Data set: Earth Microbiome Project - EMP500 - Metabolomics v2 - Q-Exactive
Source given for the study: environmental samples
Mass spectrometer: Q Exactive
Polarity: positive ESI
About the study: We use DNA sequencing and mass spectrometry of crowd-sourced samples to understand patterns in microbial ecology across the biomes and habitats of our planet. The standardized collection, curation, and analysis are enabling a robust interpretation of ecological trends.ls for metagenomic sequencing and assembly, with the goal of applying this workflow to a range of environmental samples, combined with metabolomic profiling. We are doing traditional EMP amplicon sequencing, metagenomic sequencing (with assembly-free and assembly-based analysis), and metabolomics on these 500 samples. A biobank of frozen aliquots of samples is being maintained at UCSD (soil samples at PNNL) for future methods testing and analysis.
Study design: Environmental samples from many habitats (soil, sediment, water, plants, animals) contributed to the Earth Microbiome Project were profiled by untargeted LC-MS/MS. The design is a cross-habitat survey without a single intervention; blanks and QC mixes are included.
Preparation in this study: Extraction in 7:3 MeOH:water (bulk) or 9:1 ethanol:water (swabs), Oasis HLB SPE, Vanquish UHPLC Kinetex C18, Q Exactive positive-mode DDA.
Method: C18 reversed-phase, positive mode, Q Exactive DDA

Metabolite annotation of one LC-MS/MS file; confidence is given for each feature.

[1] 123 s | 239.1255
54.9371 42
132.8712 54
221.1152 196 [C11H18NaO3+ (H2O lost)]
239.1253 999 [C11H20NaO4+ (precursor)]
Best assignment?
Ion formula C11H20NaO4+; adduct and structure open.

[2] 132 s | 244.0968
212.0706 999 [C13H10NO2+ (CH4O lost)]
244.0975 121 [C14H14NO3+ (precursor)]
What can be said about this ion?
Ion C14H14NO3+, likely [M+H]+ of C14H13NO3; structure open.
Possible structures for C14H13NO3 [M+H]+ (probability): methyl 2-(4-aminophenoxy)benzoate, COC(=O)c1ccccc1Oc1ccc(N)cc1 (0.44); methyl 4-amino-2-phenoxybenzoate, COC(=O)c1ccc(N)cc1Oc1ccccc1 (0.21); methyl 2-(6-methoxy-2-pyridinyl)benzoate, COC(=O)c1ccccc1-c1cccc(OC)n1 (0.04); none of these (0.31)

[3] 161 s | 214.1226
154.0864 9
181.0886 32 [C13H11N+•]
196.1122 263 [C14H14N+ (H2O lost)]
199.0989 9
214.1228 999 [C14H16NO+ (precursor)]
Identity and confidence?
Ion C14H16NO+, likely [M+H]+ of C14H15NO; structure open.
Possible structures for C14H15NO [M+H]+ (probability): [2-(5,6-dimethyl-2-pyridinyl)phenyl]methanol, Cc1ccc(-c2ccccc2CO)nc1C (0.08); CCC(O)c1ccc(-c2ccccc2)cn1 (in silico) (0.04); none of these (0.88)

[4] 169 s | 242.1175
70.9530 12
98.0102 11
146.0137 11
148.1118 11
183.0941 11
196.1129 14 [C14H14N+ (CH2O2 lost)]
210.0907 58 [C14H12NO+ (CH4O lost)]
224.1070 127 [C15H14NO+ (H2O lost)]
227.0953 37
242.1177 999 [C15H16NO2+ (precursor)]
Which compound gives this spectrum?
Ion formula C15H16NO2+; adduct and structure open. Class: Benzene and substituted derivatives.

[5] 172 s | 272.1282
193.8370 37
212.1067 65 [C14H14NO+ (C2H4O2 lost)]
228.1047 57
240.1018 467 [C15H14NO2+ (CH4O lost)]
250.1190 90
254.1183 147 [C16H16NO2+ (H2O lost)]
254.1544 42
272.1296 999 [C16H18NO3+ (precursor)]
Best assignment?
Ion formula C16H18NO3+; adduct and structure open.
Possible structures (probability): Noroxopluviine, COc1cc2c(cc1O)CN1CCC3=CCC(=O)C2C31 as [M+H]+ (0.11); Pseudolycorine, COc1cc2c(cc1O)C1C(O)C(O)C=C3CCN(C2)C31 as [M+H-H2O]+ (0.06); none of these (0.83)

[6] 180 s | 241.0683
57.0339 67 [C3H5O+]
61.0291 33
159.0656 365 [C7H11O4+ (C2H3NaO2 lost)]
181.0472 999 [C7H10NaO4+ (C2H4O2 lost)]
241.0683 799 [C9H14NaO6+ (precursor)]
Annotation?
[M+Na]+ of C9H14O6: triacetin, CC(=O)OCC(COC(C)=O)OC(C)=O. Class: Glycerolipids.
Possible structures for C9H14O6 [M+Na]+ (probability): triacetin, CC(=O)OCC(COC(C)=O)OC(C)=O (0.93); none of these (0.07)

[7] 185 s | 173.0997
62.9903 28 [CH3OS+]
67.0546 23 [C5H7+]
69.0703 21 [C5H9+]
77.0058 36 [C2H5OS+ (C7H12 lost)]
81.0701 118 [C6H9+ (C3H8OS lost)]
111.1168 45 [C8H15+ (CH2OS lost)]
123.1169 423 [C9H15+ (H2OS lost)]
131.0853 28
173.0996 999 [C9H17OS+ (precursor)]
Identity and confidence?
Ion formula C9H17OS+; adduct and structure open.

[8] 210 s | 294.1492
186.0916 8 [C12H12NO+]
235.1341 8
248.1441 11 [C18H18N+ (CH2O2 lost)]
262.0869 10
276.1031 10
276.1394 19 [C19H18NO+ (H2O lost)]
279.1260 14 [C18H17NO2+•]
294.1490 999 [C19H20NO2+ (precursor)]
What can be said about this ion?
Tentative composition C19H20NO2+.

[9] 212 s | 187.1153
57.0703 9
62.9903 20 [CH3OS+]
67.0547 12 [C5H7+]
69.0703 39 [C5H9+]
77.0058 68 [C2H5OS+]
81.0701 153 [C6H9+]
91.0214 18 [C3H7OS+ (C7H12 lost)]
95.0856 84 [C7H11+ (C3H8OS lost)]
105.0368 9
111.1168 58 [C8H15+ (C2H4OS lost)]
125.1325 14 [C9H17+ (CH2OS lost)]
137.1325 283 [C10H17+ (H2OS lost)]
187.1151 999 [C10H19OS+ (precursor)]
Which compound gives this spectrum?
Ion formula C10H19OS+; adduct and structure open.

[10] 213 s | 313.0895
99.0441 146 [C5H7O2+]
155.0314 353 [C5H8NaO4+]
159.0652 404 [C7H11O4+]
181.0470 301 [C7H10NaO4+]
237.0913 22
251.1067 42
263.1075 58
267.1573 14
295.1506 38
313.0892 999 [C12H18NaO8+ (precursor)]
What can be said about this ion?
Ion C12H18NaO8+, likely [M+Na]+ of C12H18O8; structure open.
Possible structures for C12H18O8 [M+Na]+ (probability): COC(=O)CCC(=O)OCCOC(=O)CCC(=O)OC (0.17); 2-(2-acetyloxypropanoyloxy)ethyl 2-acetyloxypropanoate, CC(=O)OC(C)C(=O)OCCOC(=O)C(C)OC(C)=O (0.11); 2,3-diacetyloxypropyl 2-acetyloxypropanoate, CC(=O)OCC(COC(=O)C(C)OC(C)=O)OC(C)=O (0.10); 2-(3-acetyloxypropanoyloxy)ethyl 3-acetyloxypropanoate, CC(=O)OCCC(=O)OCCOC(=O)CCOC(C)=O (0.09); none of these (0.53)

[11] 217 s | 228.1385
122.0600 15 [C7H8NO+]
136.0760 6 [C8H10NO+ (C7H8 lost)]
172.0755 9 [C11H10NO+ (C4H8 lost)]
186.0912 20 [C12H12NO+ (C3H6 lost)]
187.1152 13
199.1002 5 [C13H13NO+•]
210.0914 6
213.0785 9
213.1153 13 [C14H15NO+•]
223.0768 9
228.1383 999 [C15H18NO+ (precursor)]
What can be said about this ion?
Ion formula C15H18NO+; adduct and structure open.

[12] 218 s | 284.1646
84.1131 5
162.0912 6
210.1276 12 [C15H16N+ (C3H6O2 lost)]
224.1077 7 [C15H14NO+ (C3H8O lost)]
224.1431 16 [C16H18N+ (C2H4O2 lost)]
238.1223 23 [C16H16NO+ (C2H6O lost)]
238.1588 38 [C17H20N+ (CH2O2 lost)]
266.1178 36
266.1538 141 [C18H20NO+ (H2O lost)]
284.1643 999 [C18H22NO2+ (precursor)]
Annotation?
Ion formula C18H22NO2+; adduct and structure open.

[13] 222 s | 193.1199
68.0360 52
71.0495 107 [C4H7O+]
76.8819 59
81.0699 65 [C6H9+]
84.9596 70
85.0652 83 [C5H9O+]
95.0854 92 [C7H11+ (C3H7NaO2 lost)]
105.0700 165 [C8H9+ (C2H9NaO2 lost)]
107.0854 463 [C8H11+ (C2H7NaO2 lost)]
109.0648 147 [C7H9O+ (C3H9NaO lost)]
109.1014 102 [C8H13+ (C2H5NaO2 lost)]
119.0853 102 [C9H11+ (CH7NaO2 lost)]
123.0806 98 [C8H11O+ (C2H7NaO lost)]
133.1013 295 [C10H13+ (H5NaO2 lost)]
135.0805 458
147.0799 79
147.1177 122
151.1116 418 [C10H15O+ (H3NaO lost)]
175.0752 184
175.1118 192
175.1481 90
193.1207 999 [C10H18NaO2+ (precursor)]
Identity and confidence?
gamma-Decalactone, CCCCCCC1CCC(=O)O1 or a close isomer (C10H18O2, [M+Na]+).

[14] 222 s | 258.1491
93.0702 8 [C7H9+]
111.0803 18 [C7H11O+]
113.0596 51 [C6H9O2+]
147.0807 13 [C10H11O+]
159.0804 12 [C11H11O+ (C5H9NO lost)]
185.0960 10 [C13H13O+ (C3H7NO lost)]
199.1115 29 [C14H15O+ (C2H5NO lost)]
213.1279 11 [C15H17O+ (CH3NO lost)]
216.1009 11
240.1020 10
240.1365 9
240.1733 10
241.1227 11 [C16H17O2+ (NH3 lost)]
258.1487 999 [C16H20NO2+ (precursor)]
What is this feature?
Ion formula C16H20NO2+; adduct and structure open.

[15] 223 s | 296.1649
121.0646 9 [C8H9O+]
176.1067 6 [C11H14NO+]
209.1212 5
236.1437 12 [C17H18N+ (C2H4O2 lost)]
250.1591 25 [C18H20N+ (CH2O2 lost)]
278.1182 13
278.1540 74 [C19H20NO+ (H2O lost)]
296.1645 999 [C19H22NO2+ (precursor)]
Identity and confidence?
Ion formula C19H22NO2+; adduct and structure open.

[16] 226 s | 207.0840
62.9902 9
77.0057 13 [C2H5OS+]
117.0696 20 [C9H9+ (C3H6OS lost)]
128.0619 19
129.0698 82 [C10H9+ (C2H6OS lost)]
130.0779 20
131.0852 22 [C10H11+ (C2H4OS lost)]
145.1013 43 [C11H13+ (CH2OS lost)]
147.0262 102 [C9H7S+ (C3H8O lost)]
148.0340 35 [C9H8S+•]
156.0934 32 [C12H12+•]
157.1012 154 [C12H13+ (H2OS lost)]
161.0420 306 [C10H9S+ (C2H6O lost)]
161.1321 15
165.0365 32 [C9H9OS+ (C3H6 lost)]
179.0526 108 [C10H11OS+ (C2H4 lost)]
189.0732 91 [C12H13S+ (H2O lost)]
189.1275 22
190.0815 10
207.0837 999 [C12H15OS+ (precursor)]
Annotation?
Ion formula C12H15OS+; adduct and structure open.

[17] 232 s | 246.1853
129.0419 7
143.0855 8 [C11H11+]
151.1570 7
159.0800 10 [C11H11O+ (C5H13N lost)]
173.0960 19 [C12H13O+ (C4H11N lost)]
187.1115 20 [C13H15O+ (C3H9N lost)]
200.1083 8
201.1275 12 [C14H17O+ (C2H7N lost)]
205.9088 8
217.9308 7
228.1382 19
229.1229 10
246.1853 999 [C16H24NO+ (precursor)]
What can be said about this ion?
Ion formula C16H24NO+; adduct and structure open.

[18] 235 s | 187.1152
55.0547 10
57.0704 40 [C4H9+]
62.9903 146 [CH3OS+]
67.0546 20 [C5H7+]
69.0702 139 [C5H9+]
73.0110 12
77.0058 89 [C2H5OS+]
81.0701 212 [C6H9+]
83.0857 52 [C6H11+]
91.0213 41 [C3H7OS+ (C7H12 lost)]
93.0699 10
95.0856 215 [C7H11+ (C3H8OS lost)]
97.1013 16 [C7H13+ (C3H6OS lost)]
105.0368 11
109.1013 15 [C8H13+ (C2H6OS lost)]
111.1168 45 [C8H15+ (C2H4OS lost)]
125.1325 66 [C9H17+ (CH2OS lost)]
135.1172 13 [C10H15+ (H4OS lost)]
137.1325 302 [C10H17+ (H2OS lost)]
187.1150 999 [C10H19OS+ (precursor)]
Annotation?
Ion formula C10H19OS+; adduct and structure open.

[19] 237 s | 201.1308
57.0703 15 [C4H9+]
62.9903 10
67.0546 14 [C5H7+]
69.0702 74 [C5H9+]
77.0058 123 [C2H5OS+]
81.0701 82 [C6H9+]
83.0858 31 [C6H11+]
91.0213 25 [C3H7OS+]
93.0698 8
95.0856 245 [C7H11+]
105.0366 8
109.1012 64 [C8H13+ (C3H8OS lost)]
111.1168 83 [C8H15+ (C3H6OS lost)]
125.1325 46 [C9H17+ (C2H4OS lost)]
145.0663 13
149.1322 13 [C11H17+ (H4OS lost)]
151.1483 180 [C11H19+ (H2OS lost)]
159.0801 17
201.1305 999 [C11H21OS+ (precursor)]
What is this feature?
Ion formula C11H21OS+; adduct and structure open.

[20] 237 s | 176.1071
72.0862 6
91.0543 18 [C7H7+ (C4H7NO lost)]
125.0021 12
131.0855 36 [C10H11+ (CH3NO lost)]
154.8418 8
158.0963 32 [C11H12N+ (H2O lost)]
159.0804 159 [C11H11O+ (NH3 lost)]
176.1069 999 [C11H14NO+ (precursor)]
Which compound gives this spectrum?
Ion C11H14NO+, likely [M+H]+ of C11H13NO; structure open.

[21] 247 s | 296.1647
121.0647 10 [C8H9O+]
136.0752 6
208.1130 7
222.1272 13 [C16H16N+ (C3H6O2 lost)]
236.1062 10 [C16H14NO+ (C3H8O lost)]
236.1430 14 [C17H18N+ (C2H4O2 lost)]
250.1215 8
250.1595 76 [C18H20N+ (CH2O2 lost)]
264.1387 20 [C18H18NO+ (CH4O lost)]
278.1191 28
278.1541 202 [C19H20NO+ (H2O lost)]
296.1644 999 [C19H22NO2+ (precursor)]
Best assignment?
Ion formula C19H22NO2+; adduct and structure open.

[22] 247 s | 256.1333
50.8970 6
121.0647 7 [C8H9O+]
122.0598 9 [C7H8NO+]
136.0758 13 [C8H10NO+]
150.0917 8 [C9H12NO+]
162.0911 8 [C10H12NO+ (C6H6O lost)]
182.7952 6
186.0913 6 [C12H12NO+ (C4H6O lost)]
187.0703 6
200.0710 9 [C12H10NO2+ (C4H8 lost)]
213.0767 7
214.1251 6
224.1078 6 [C15H14NO+ (CH4O lost)]
227.0948 14 [C14H13NO2+•]
228.1385 7 [C15H18NO+ (CO lost)]
238.0861 8
238.1226 20 [C16H16NO+ (H2O lost)]
241.1102 22 [C15H15NO2+•]
256.1332 999 [C16H18NO2+ (precursor)]
Identity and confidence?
Ion formula C16H18NO2+; adduct and structure open.
Possible structures for C16H17NO2 [M+H]+ (probability): CC1=CC(=O)C=C(C)C1=Nc1cc(C)c(O)c(C)c1 (0.20); CC1=CC(=Nc2cc(C)c(O)c(C)c2)C=C(C)C1=O (0.16); CC1=CC(=O)C=C(C)C1=Nc1c(C)cc(O)cc1C (0.07); Coumarin 102, Cc1cc(=O)oc2c3c4c(cc12)CCCN4CCC3 (0.04); CC1C=C2CC(N(C)c3ccc(O)cc3)=CC=C2O1 (0.04); none of these (0.49)

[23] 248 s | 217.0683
81.0702 157 [C6H9+]
109.0649 186 [C7H9O+]
121.0651 74 [C8H9O+ (C5H4S lost)]
147.0813 60 [C10H11O+ (C3H2S lost)]
159.0809 36
171.1166 33
175.1121 37
184.0344 177 [C12H8S+•]
185.0418 105 [C12H9S+ (CH4O lost)]
189.1279 46
199.0575 999 [C13H11S+ (H2O lost)]
199.1128 72
199.1489 33
200.0648 228 [C13H12S+•]
217.0682 495 [C13H13OS+ (precursor)]
What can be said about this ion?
Ion C13H13OS+, likely [M+H]+ of C13H12OS; structure open.

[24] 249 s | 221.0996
62.9902 27 [CH3OS+]
77.0057 55 [C2H5OS+]
105.0696 24 [C8H9+]
117.0695 31 [C9H9+]
129.0698 64 [C10H9+ (C3H8OS lost)]
131.0854 54 [C10H11+ (C3H6OS lost)]
143.0856 160 [C11H11+ (C2H6OS lost)]
145.1012 116 [C11H13+ (C2H4OS lost)]
147.0266 57 [C9H7S+ (C4H10O lost)]
159.1169 167 [C12H15+ (CH2OS lost)]
161.0419 183 [C10H9S+ (C3H8O lost)]
161.1319 29 [C12H17+ (COS lost)]
165.0362 38 [C9H9OS+ (C4H8 lost)]
169.1012 26 [C13H13+ (H4OS lost)]
170.1079 31
171.1168 459 [C13H15+ (H2OS lost)]
175.0576 95 [C11H11S+ (C2H6O lost)]
175.1472 35
179.0523 70 [C10H11OS+ (C3H6 lost)]
203.0897 61 [C13H15S+ (H2O lost)]
203.1428 49
221.0986 999 [C13H17OS+ (precursor)]
Which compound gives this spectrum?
Ion formula C13H17OS+; adduct and structure open.

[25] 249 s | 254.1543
76.0507 6
82.0942 6
122.0597 8 [C7H8NO+]
134.9936 6
136.0765 8 [C8H10NO+]
149.1197 32 [C10H15N+•]
195.1375 9
211.0988 10 [C14H13NO+•]
225.1156 11 [C15H15NO+•]
226.1220 7 [C15H16NO+ (C2H4 lost)]
236.1079 9
236.1432 14 [C17H18N+ (H2O lost)]
236.1635 12
238.1239 7
239.1299 15 [C16H17NO+•]
254.1539 999 [C17H20NO+ (precursor)]
Best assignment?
Ion formula C17H20NO+; adduct and structure open.
